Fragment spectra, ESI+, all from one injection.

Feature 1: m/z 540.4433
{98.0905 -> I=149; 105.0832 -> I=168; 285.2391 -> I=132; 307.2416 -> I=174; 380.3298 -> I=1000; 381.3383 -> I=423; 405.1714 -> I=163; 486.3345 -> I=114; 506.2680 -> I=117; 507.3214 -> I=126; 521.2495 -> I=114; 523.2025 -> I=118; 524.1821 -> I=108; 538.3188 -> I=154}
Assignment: Not annotated. Elutes at 18.3 min.

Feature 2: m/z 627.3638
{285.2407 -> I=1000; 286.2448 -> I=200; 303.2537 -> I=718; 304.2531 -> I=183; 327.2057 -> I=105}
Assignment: Composition C29H55O14+; not identified further. Another ion of the same compound would help confirm this. Estimated probability 0.94. Elutes at 18.8 min.
Assigned peaks: 285.2407 C17H33O3+; 303.2537 C17H35O4+; 327.2057 C14H31O8+

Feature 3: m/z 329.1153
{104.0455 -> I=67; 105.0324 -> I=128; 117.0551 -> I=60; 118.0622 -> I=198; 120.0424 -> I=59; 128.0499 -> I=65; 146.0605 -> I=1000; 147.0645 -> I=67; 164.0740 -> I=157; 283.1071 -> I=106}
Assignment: C17H17N2O5+ fits the precursor and fragments; [M+H]+ of C17H16N2O5. Structure not assigned. Elutes at 15.4 min.
Assigned peaks: 105.0324 C7H5O+; 117.0551 C5H9O3+; 128.0499 C9H6N+; 146.0605 C9H8NO+ (C8H9NO4 lost); 283.1071 C16H15N2O3+ (CH2O2 lost)

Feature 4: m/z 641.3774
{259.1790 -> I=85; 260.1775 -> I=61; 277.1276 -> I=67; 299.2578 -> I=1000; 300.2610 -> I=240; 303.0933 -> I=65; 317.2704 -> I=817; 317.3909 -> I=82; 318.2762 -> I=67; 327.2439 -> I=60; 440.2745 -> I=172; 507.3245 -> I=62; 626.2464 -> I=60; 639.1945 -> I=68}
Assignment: Composition C30H57O14+; not identified further. Another ion of the same compound would help confirm this. Estimated probability 0.92. Elutes at 20.3 min.
Assigned peaks: 277.1276 C12H21O7+; 299.2578 C18H35O3+; 303.0933 C9H19O11+; 317.2704 C18H37O4+

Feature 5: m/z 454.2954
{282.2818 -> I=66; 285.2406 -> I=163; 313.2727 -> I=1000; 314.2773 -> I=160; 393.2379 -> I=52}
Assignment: LPE 16:0, C21H44NO7P, [M+H]+; lysophosphatidylethanolamine by its class-specific fragments. Elutes at 21.8 min.
Assigned peaks: 282.2818 C18H36NO+ (C3H9O6P lost); 285.2406 C17H33O3+ (C4H12NO4P lost); 313.2727 C19H37O3+ (C2H8NO4P lost); 393.2379 C19H38O6P+ (C2H7NO lost)

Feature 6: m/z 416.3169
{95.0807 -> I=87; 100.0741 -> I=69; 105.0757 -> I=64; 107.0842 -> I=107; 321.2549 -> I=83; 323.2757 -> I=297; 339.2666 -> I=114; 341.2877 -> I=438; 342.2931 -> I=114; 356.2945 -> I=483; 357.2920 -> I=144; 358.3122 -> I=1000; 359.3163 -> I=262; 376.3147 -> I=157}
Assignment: Composition C26H42NO3+; not identified further. Another ion of the same compound would help confirm this. Estimated probability 0.93. Elutes at 21.4 min.
Assigned peaks: 100.0741 C5H10NO+; 107.0842 C8H11+; 321.2549 C24H33+ (C2H9NO3 lost); 323.2757 C24H35+ (C2H7NO3 lost); 339.2666 C24H35O+ (C2H7NO2 lost); 341.2877 C24H37O+ (C2H5NO2 lost); 356.2945 C24H38NO+ (C2H4O2 lost); 358.3122 C24H40NO+ (C2H2O2 lost)

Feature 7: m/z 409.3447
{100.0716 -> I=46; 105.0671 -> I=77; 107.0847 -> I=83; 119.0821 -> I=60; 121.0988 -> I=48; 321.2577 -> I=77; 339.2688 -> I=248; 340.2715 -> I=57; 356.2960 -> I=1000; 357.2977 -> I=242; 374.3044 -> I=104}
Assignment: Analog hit: ChenoDeoxyCholic acid | CC(CCC(=O)O)C1CCC2C3C(O)CC4CC(O)CCC4(C)C3CCC12C | [M+NH4]+ | delta -0.9840 | +HN -O. That gives C24H41NO3 ([M+NH4]+). Probably O replaced by NH (such as acid to amide); the site is not known. The formula is firmer than the structure. Elutes at 17.1 min.
Assigned peaks: 105.0671 C3H9N2O2+; 107.0847 C8H11+; 119.0821 C4H11N2O2+; 121.0988 C4H13N2O2+; 321.2577 C19H33N2O2+ (C5H12O lost); 356.2960 C24H38NO+ (2 H2O + NH3 lost); 374.3044 C24H40NO2+ (H2O + NH3 lost)

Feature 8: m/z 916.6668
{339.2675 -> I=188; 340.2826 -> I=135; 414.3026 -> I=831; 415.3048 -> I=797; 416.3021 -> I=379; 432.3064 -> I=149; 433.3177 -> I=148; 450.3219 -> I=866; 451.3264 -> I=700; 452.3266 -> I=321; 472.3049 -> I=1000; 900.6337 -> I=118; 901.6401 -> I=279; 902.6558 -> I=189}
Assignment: Composition C52H90N3O10+; not identified further. Another ion of the same compound would help confirm this. Estimated probability 0.92. Elutes at 17.4 min.
Assigned peaks: 340.2826 C20H38NO3+; 414.3026 C26H40NO3+; 900.6337 C51H86N3O10+ (CH4 lost); 902.6558 C51H88N3O10+ (CH2 lost)

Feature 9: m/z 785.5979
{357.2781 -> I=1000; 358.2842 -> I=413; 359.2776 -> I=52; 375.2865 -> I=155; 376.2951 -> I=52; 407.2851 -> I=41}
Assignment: Composition C48H81O8+; not identified further. Class: Steroids and steroid derivatives. Estimated probability 0.99. Elutes at 19.9 min.
Candidates for C24H40O4 [2M+H]+, with the chance of each: Deoxycholic acid, CC(CCC(=O)O)C1CCC2C3CCC4CC(O)CCC4(C)C3CC(O)C12C 0.30; none of these 0.70
Assigned peaks: 357.2781 C24H37O2+; 375.2865 C24H39O3+

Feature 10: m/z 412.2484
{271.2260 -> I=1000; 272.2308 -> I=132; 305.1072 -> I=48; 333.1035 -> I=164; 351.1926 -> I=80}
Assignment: Fragments are those of a lysophosphatidylethanolamine. Mass fits LPE 13:0, C18H38NO7P, as [M+H]+. The spectrum gives chain length, not branching or attachment site. Elutes at 17.5 min.
Assigned peaks: 271.2260 C16H31O3+ (C2H8NO4P lost); 351.1926 C16H32O6P+ (C2H7NO lost)

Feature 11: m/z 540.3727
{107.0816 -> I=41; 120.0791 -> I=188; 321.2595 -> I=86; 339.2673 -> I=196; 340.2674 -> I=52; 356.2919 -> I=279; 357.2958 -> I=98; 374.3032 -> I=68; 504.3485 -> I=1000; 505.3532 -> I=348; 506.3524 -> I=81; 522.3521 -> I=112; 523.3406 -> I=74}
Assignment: Tentative composition C33H50NO5+. Estimated probability 0.51. Elutes at 20.7 min.
Assigned peaks: 120.0791 C8H10N+; 321.2595 C24H33+; 339.2673 C24H35O+; 340.2674 C23H34NO+; 504.3485 C33H46NO3+ (2 H2O lost); 523.3406 C33H47O5+ (NH3 lost)

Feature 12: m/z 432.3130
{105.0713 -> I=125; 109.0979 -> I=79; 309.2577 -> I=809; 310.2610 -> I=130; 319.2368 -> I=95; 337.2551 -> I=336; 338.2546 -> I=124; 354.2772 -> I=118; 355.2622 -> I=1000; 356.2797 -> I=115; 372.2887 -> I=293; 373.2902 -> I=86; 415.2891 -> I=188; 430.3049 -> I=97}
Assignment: Composition C26H42NO4+; not identified further. Estimated probability 0.95. Elutes at 20.1 min.
Assigned peaks: 105.0713 C8H9+; 309.2577 C23H33+ (C3H9NO4 lost); 337.2551 C24H33O+ (C2H9NO3 lost); 355.2622 C24H35O2+ (C2H7NO2 lost); 356.2797 C20H38NO4+ (C6H4 lost); 372.2887 C24H38NO2+ (C2H4O2 lost); 415.2891 C26H39O4+ (NH3 lost)

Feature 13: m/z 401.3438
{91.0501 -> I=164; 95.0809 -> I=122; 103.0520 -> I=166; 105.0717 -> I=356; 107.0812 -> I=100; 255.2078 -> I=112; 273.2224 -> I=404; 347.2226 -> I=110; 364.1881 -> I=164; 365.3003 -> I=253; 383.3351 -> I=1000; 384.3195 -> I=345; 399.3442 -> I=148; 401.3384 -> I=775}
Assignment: Composition C27H45O2+; not identified further. Class: Steroids and steroid derivatives. Estimated probability 0.98. Elutes at 20.6 min.
Candidates for C27H44O2 [M+H]+, with the chance of each: alfacalcidol, C=C1C(=CC=C2CCCC3(C)C2CCC3C(C)CCCC(C)C)CC(O)CC1O 0.32; cholesta-5,7-dien-3beta,24S-diol, CC(C)C(O)CCC(C)C1CCC2C3=CC=C4CC(O)CCC4(C)C3CCC21C 0.06; cholesta-5,7-dien-3beta,4beta-diol, CC(C)CCCC(C)C1CCC2C3=CC=C4C(O)C(O)CCC4(C)C3CCC21C 0.05; none of these 0.57
Assigned peaks: 105.0717 C8H9+; 273.2224 C19H29O+ (C8H16O lost); 383.3351 C27H43O+ (H2O lost); 401.3384 C27H45O2+ precursor

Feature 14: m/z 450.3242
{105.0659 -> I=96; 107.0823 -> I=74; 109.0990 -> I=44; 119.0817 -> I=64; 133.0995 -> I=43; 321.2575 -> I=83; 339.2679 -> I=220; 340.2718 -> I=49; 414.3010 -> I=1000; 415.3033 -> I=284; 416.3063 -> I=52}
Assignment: Composition C26H44NO5+; not identified further. Class: Steroids and steroid derivatives. May be an in-source fragment. Estimated probability 1.00. Elutes at 17.3 min.
Assigned peaks: 133.0995 C10H13+; 321.2575 C24H33+ (C2H11NO5 lost); 339.2679 C24H35O+ (C2H9NO4 lost); 414.3010 C26H40NO3+ (2 H2O lost)

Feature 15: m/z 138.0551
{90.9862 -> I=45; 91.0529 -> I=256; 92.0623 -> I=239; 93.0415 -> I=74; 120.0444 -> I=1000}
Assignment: Composition C7H8NO2+; not identified further. Estimated probability 1.00. Elutes at 14.7 min.
Assigned peaks: 120.0444 C7H6NO+ (H2O lost)

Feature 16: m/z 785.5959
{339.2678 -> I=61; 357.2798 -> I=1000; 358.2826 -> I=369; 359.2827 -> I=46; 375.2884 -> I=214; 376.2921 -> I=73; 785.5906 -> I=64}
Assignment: Composition C48H81O8+; not identified further. Class: Steroids and steroid derivatives. Estimated probability 1.00. Elutes at 20.4 min.
Candidates for C24H40O4 [2M+H]+, with the chance of each: ChenoDeoxyCholic acid, CC(CCC(=O)O)C1CCC2C3C(O)CC4CC(O)CCC4(C)C3CCC12C 0.30; Hyodeoxycholic acid, CC(CCC(=O)O)C1CCC2C3CC(O)C4CC(O)CCC4(C)C3CCC12C 0.06; none of these 0.64
Assigned peaks: 339.2678 C24H35O+; 357.2798 C24H37O2+; 359.2827 C20H39O5+; 375.2884 C24H39O3+; 785.5906 C48H81O8+ precursor

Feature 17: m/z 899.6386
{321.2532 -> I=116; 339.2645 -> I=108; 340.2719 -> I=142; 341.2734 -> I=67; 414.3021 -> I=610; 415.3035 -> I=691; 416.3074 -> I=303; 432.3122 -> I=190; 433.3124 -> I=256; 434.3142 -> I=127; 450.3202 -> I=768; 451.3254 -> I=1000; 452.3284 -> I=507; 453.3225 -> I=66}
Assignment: Composition C52H87N2O10+; not identified further. Class: Steroids and steroid derivatives. Estimated probability 1.00. Elutes at 17.3 min.
Assigned peaks: 321.2532 C19H33N2O2+; 339.2645 C19H35N2O3+; 414.3021 C26H40NO3+; 432.3122 C26H42NO4+; 452.3284 C33H42N+

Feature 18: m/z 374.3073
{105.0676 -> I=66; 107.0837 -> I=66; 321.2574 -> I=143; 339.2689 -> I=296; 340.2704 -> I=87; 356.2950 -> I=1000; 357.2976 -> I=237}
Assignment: Composition C24H40NO2+; not identified further. Class: Steroids and steroid derivatives. Estimated probability 0.99. Elutes at 15.6 min.
Candidates, with the chance of each: CC(CCC(N)=O)C1CCC2C3CC=C4CC(O)CCC4(C)C3CCC12C as [M+H]+ 0.30; CC(CCC(N)=O)C1CCC2C3CCC4CC(O)CCC4(C)C3CC(O)C12C as [M+H-H2O]+ 0.12; none of these 0.58
Assigned peaks: 321.2574 C24H33+ (2 H2O + NH3 lost); 339.2689 C24H35O+ (H2O + NH3 lost); 356.2950 C24H38NO+ (H2O lost)

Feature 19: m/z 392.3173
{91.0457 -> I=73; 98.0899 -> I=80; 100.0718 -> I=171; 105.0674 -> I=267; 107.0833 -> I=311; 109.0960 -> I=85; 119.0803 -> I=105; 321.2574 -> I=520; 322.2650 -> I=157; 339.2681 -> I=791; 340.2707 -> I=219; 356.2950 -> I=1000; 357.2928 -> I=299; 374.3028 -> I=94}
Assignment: Likely formula C24H41NO3 ([M+H]+, ion C24H42NO3+). Class: Steroids and steroid derivatives. Estimated probability 0.96. Elutes at 15.3 min.
Candidates for C24H41NO3 [M+H]+, with the chance of each: CC(CCC(N)=O)C1CCC2C3CCC4CC(O)CCC4(C)C3CC(O)C12C 0.12; CC(CCC(N)=O)C1CCC2C3C(O)CC4CC(O)CCC4(C)C3CCC12C 0.11; CC(CCC(N)=O)C1CCC2C3CC(O)C4CC(O)CCC4(C)C3CCC12C (in silico) 0.04; none of these 0.73
Assigned peaks: 321.2574 C24H33+ (H9NO3 lost); 339.2681 C24H35O+ (2 H2O + NH3 lost); 356.2950 C24H38NO+ (2 H2O lost); 374.3028 C24H40NO2+ (H2O lost)

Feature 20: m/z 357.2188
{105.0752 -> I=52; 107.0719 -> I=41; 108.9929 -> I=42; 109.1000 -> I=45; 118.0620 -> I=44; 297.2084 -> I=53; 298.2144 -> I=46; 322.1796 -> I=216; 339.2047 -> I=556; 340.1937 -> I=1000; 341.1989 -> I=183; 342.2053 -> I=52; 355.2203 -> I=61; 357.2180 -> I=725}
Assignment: Tentative composition C21H29N2O3+. Estimated probability 0.87. Elutes at 15.3 min.
Candidates for C21H25NO3 [M+NH4]+, with the chance of each: nalmefene, C=C1CCC2(O)C3Cc4ccc(O)c5c4C2(CCN3CC2CC2)C1O5 0.25; none of these 0.75
Assigned peaks: 107.0719 C4H11O3+; 109.1000 C8H13+; 298.2144 C20H28NO+ (CHNO2 lost); 322.1796 C21H24NO2+ (H2O + NH3 lost); 339.2047 C21H27N2O2+ (H2O lost); 340.1937 C21H26NO3+ (NH3 lost); 357.2180 C21H29N2O3+ precursor

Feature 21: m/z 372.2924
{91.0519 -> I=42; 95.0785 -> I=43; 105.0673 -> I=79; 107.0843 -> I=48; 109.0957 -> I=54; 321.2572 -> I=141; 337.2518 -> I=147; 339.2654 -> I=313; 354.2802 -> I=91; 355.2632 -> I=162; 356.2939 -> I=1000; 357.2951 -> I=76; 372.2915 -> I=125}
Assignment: Level 4: C24H38NO2+. Elutes at 15.7 min.
Assigned peaks: 107.0843 C8H11+; 337.2518 C24H33O+ (H2O + NH3 lost); 354.2802 C24H36NO+ (H2O lost); 355.2632 C24H35O2+ (NH3 lost); 372.2915 C24H38NO2+ precursor

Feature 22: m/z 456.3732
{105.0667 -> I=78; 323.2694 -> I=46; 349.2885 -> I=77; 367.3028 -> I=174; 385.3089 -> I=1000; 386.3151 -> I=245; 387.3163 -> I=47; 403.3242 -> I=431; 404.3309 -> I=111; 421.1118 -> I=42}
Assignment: Likely formula C26H46O5 ([M+NH4]+, ion C26H50NO5+). Class: Steroids and steroid derivatives. Estimated probability 0.96. Elutes at 16.0 min.
Candidates for C26H46O5 [M+NH4]+, with the chance of each: CC(O)C(O)CCC(C)C1CCC2C3C(O)CC4CC(O)CCC4(C)C3CC(O)C12C 0.10; CC(CCC(O)CCO)C1CCC2C3C(O)CC4CC(O)CCC4(C)C3CC(O)C12C 0.06; none of these 0.84
Assigned peaks: 367.3028 C26H39O+ (H11NO4 lost); 385.3089 C26H41O2+ (H9NO3 lost); 403.3242 C26H43O3+ (2 H2O + NH3 lost)

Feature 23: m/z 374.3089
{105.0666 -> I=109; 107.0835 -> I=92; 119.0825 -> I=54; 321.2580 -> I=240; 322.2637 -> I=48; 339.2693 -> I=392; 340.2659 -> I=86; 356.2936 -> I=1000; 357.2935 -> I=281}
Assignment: Composition C24H40NO2+; not identified further. Class: Steroids and steroid derivatives. Estimated probability 0.99. Elutes at 15.0 min.
Candidates, with the chance of each: CC(CCC(N)=O)C1CCC2C3CC=C4CC(O)CCC4(C)C3CCC12C as [M+H]+ 0.30; CC(CCC(N)=O)C1CCC2C3CCC4CC(O)CCC4(C)C3CC(O)C12C as [M+H-H2O]+ 0.12; none of these 0.58
Assigned peaks: 321.2580 C24H33+ (2 H2O + NH3 lost); 339.2693 C24H35O+ (H2O + NH3 lost); 340.2659 C23H34NO+ (CH6O lost); 356.2936 C24H38NO+ (H2O lost)

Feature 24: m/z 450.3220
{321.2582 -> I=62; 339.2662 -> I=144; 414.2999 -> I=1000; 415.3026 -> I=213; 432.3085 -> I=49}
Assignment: [M+H]+ of C26H43NO5: Glycoursodeoxycholic acid, CC(CCC(=O)NCC(=O)O)C1CCC2C3C(O)CC4CC(O)CCC4(C)C3CCC12C, or an isomer much like it. Class: Steroids and steroid derivatives. Estimated probability 0.99. Elutes at 16.8 min.
Candidates for C26H43NO5 [M+H]+, with the chance of each: glycodeoxycholic acid, CC(CCC(=O)NCC(=O)O)C1CCC2C3CCC4CC(O)CCC4(C)C3CC(O)C12C 0.30; Glycoursodeoxycholic acid, CC(CCC(=O)NCC(=O)O)C1CCC2C3C(O)CC4CC(O)CCC4(C)C3CCC12C 0.05; none of these 0.65
Assigned peaks: 321.2582 C24H33+ (C2H11NO5 lost); 339.2662 C24H35O+ (C2H9NO4 lost); 414.2999 C26H40NO3+ (2 H2O lost); 432.3085 C26H42NO4+ (H2O lost)

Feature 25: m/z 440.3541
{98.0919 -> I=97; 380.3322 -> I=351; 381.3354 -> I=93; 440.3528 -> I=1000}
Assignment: Likely formula C29H45NO2 ([M+H]+, ion C29H46NO2+). Estimated probability 0.98. Elutes at 16.9 min.
Candidates for C29H45NO2 [M+H]+, with the chance of each: CC(=O)OC1CCC2(C)C(=CCC3C2CCC2(C)C3CC3C2C(C)C2CCC(C)CN23)C1 0.10; CC(=O)OC1CC2C3CC=C4CC=CCC4(C)C3CCC2(C)C1C(C)C1CCC(C)CN1 (in silico) 0.03; none of these 0.87
Assigned peaks: 380.3322 C27H42N+ (C2H4O2 lost); 440.3528 C29H46NO2+ precursor

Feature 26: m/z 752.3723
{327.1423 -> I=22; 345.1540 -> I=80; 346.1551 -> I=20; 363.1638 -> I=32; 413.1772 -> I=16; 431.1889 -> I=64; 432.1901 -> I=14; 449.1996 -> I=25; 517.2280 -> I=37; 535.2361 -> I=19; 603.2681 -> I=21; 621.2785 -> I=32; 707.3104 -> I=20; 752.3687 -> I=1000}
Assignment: Likely formula C34H54O17 ([M+NH4]+, ion C34H58NO17+). Class: Carboxylic acids and derivatives. Estimated probability 0.92. Elutes at 18.1 min.
Candidates for C34H54O17 [M+NH4]+, with the chance of each: CCOC(=O)CC(C)OC(=O)CC(C)OC(=O)CC(C)OC(=O)CC(C)OC(=O)CC(C)OC(=O)CC(C)OC(=O)CC(C)OC(=O)CC(C)O (in silico) 0.16; none of these 0.84
Assigned peaks: 345.1540 C16H25O8+; 431.1889 C20H31O10+; 449.1996 C20H33O11+; 517.2280 C24H37O12+; 535.2361 C24H39O13+; 603.2681 C28H43O14+ (C6H15NO3 lost); 621.2785 C28H45O15+ (C6H13NO2 lost); 707.3104 C32H51O17+ (C2H7N lost); 752.3687 C34H58NO17+ precursor

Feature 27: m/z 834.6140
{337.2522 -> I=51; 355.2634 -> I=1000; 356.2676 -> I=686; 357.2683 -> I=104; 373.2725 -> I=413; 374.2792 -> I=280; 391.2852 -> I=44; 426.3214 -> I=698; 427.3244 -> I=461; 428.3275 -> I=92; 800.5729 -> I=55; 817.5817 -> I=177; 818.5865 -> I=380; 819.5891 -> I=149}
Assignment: Composition C48H84NO10+; not identified further. Class: Steroids and steroid derivatives. Estimated probability 0.97. Elutes at 16.5 min.
Assigned peaks: 337.2522 C24H33O+; 355.2634 C24H35O2+; 373.2725 C24H37O3+; 391.2852 C24H39O4+; 426.3214 C24H44NO5+; 800.5729 C47H78NO9+ (CH6O lost); 817.5817 C48H81O10+ (NH3 lost); 818.5865 C47H80NO10+ (CH4 lost)

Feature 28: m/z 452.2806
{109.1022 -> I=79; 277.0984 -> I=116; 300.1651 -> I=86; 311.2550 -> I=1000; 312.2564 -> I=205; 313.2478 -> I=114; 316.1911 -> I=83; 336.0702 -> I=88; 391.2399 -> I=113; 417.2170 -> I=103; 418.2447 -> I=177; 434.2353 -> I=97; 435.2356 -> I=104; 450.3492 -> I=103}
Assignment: Fragments are those of a lysophosphatidylethanolamine. Mass fits LPE 16:1, C21H42NO7P, as [M+H]+. Elutes at 19.7 min.
Assigned peaks: 109.1022 C8H13+; 311.2550 C19H35O3+ (C2H8NO4P lost)

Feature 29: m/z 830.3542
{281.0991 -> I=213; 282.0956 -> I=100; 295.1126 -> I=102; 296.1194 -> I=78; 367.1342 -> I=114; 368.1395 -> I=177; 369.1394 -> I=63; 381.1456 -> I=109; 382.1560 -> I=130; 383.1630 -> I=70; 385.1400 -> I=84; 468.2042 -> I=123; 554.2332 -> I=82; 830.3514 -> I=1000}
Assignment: Unassigned. Elutes at 20.0 min.

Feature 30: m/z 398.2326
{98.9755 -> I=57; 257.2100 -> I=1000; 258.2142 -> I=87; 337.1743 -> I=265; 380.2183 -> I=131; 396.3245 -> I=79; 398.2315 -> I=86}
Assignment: Lipid: LPE 12:0 (C17H36NO7P, [M+H]+). Elutes at 16.2 min.
Assigned peaks: 257.2100 C15H29O3+ (C2H8NO4P lost); 337.1743 C15H30O6P+ (C2H7NO lost); 380.2183 C17H35NO6P+ (H2O lost); 398.2315 C17H37NO7P+ precursor

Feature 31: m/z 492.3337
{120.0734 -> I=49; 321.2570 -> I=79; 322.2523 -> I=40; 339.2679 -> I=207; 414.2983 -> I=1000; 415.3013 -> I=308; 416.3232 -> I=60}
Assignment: Likely formula C28H45NO6 ([M+H]+, ion C28H46NO6+). Class: Steroids and steroid derivatives. Estimated probability 0.94. Elutes at 20.7 min.
Candidates for C28H45NO6 [M+H]+, with the chance of each: CC(=O)OC1CCC2(C)C(CCC3C2CC(O)C2(C)C(C(C)CCC(=O)NCC(=O)O)CCC32)C1 (in silico) 0.09; CC(=O)OC1CCC2(C)C(C1)CC(O)C1C2CCC2(C)C(C(C)CCC(=O)NCC(=O)O)CCC12 (in silico) 0.03; none of these 0.88
Assigned peaks: 339.2679 C24H35O+ (C4H11NO5 lost); 414.2983 C26H40NO3+ (C2H6O3 lost)

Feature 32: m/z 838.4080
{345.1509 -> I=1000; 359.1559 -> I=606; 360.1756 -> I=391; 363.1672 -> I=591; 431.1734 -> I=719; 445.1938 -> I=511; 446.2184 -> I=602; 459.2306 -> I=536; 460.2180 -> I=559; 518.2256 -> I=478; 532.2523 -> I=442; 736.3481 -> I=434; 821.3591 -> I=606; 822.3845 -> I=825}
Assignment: No confident match or formula. Elutes at 20.8 min.

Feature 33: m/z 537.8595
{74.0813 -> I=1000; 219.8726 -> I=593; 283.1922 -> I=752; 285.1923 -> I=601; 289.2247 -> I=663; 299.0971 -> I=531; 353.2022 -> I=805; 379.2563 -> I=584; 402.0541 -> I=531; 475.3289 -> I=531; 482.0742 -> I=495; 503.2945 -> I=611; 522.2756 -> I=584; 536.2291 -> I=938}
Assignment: Not annotated. Elutes at 22.3 min.

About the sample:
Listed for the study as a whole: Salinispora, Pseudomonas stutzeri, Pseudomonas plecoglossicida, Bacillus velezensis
Acquired on: micrOTOF-Q II
Preparation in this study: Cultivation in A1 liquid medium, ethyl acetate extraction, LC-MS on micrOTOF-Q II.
Run details: medium: A1 liquid medium; material: culture extract; extract: ethyl acetate
Project: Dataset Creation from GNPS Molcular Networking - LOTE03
